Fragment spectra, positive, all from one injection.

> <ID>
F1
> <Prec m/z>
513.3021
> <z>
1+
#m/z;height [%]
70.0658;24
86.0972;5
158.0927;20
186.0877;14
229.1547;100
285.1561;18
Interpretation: Ion C23H41N6O7+, likely [M+H]+ of C23H40N6O7; structure open. Retention time: 308 s.
Fragment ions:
- 285.1561 C12H21N4O4+
- 229.1547 C11H21N2O3+
- 186.0877 C7H12N3O3+
- 158.0927 C6H12N3O2+
- 86.0972 C5H12N+
- 70.0658 C4H8N+

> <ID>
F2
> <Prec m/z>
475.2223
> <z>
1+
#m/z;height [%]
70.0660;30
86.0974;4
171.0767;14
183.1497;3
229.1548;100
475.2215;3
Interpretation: Ion formula C20H35N4O7S+; adduct and structure open. Retention time: 307 s.
Fragment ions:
- 475.2215 C20H35N4O7S+ (precursor)
- 229.1548 C11H21N2O3+
- 171.0767 C7H11N2O3+
- 86.0974 C5H12N+
- 70.0660 C4H8N+

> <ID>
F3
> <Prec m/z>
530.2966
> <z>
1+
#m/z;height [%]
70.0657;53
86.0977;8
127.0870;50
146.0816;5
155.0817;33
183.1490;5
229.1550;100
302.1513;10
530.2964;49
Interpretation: Ion C27H40N5O6+, likely [M+H]+ of C27H39N5O6; structure open. Retention time: 309 s.
Candidates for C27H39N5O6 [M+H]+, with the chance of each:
- CCC(C)C(NC(=O)C1CCCN1C(=O)C(Cc1ccccc1)NC(=O)C1CCCN1C(=O)CN)C(=O)O 49%
- CC(C)CC(NC(=O)C1CCCN1C(=O)C(Cc1ccccc1)NC(=O)C1CCCN1C(=O)CN)C(=O)O 21%
- not listed 30%
Fragment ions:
- 530.2964 C27H40N5O6+ (precursor)
- 229.1550 C11H21N2O3+
- 183.1490 C10H19N2O+
- 155.0817 C7H11N2O2+
- 146.0816 C6H12NO3+
- 127.0870 C6H11N2O+
- 70.0657 C4H8N+

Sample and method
Instrument: impact II
Study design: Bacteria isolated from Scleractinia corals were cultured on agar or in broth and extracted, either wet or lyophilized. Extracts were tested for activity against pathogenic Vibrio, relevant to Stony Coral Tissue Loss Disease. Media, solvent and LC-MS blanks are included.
Sample metadata: medium: seawater medium B; run type: medium control
Study: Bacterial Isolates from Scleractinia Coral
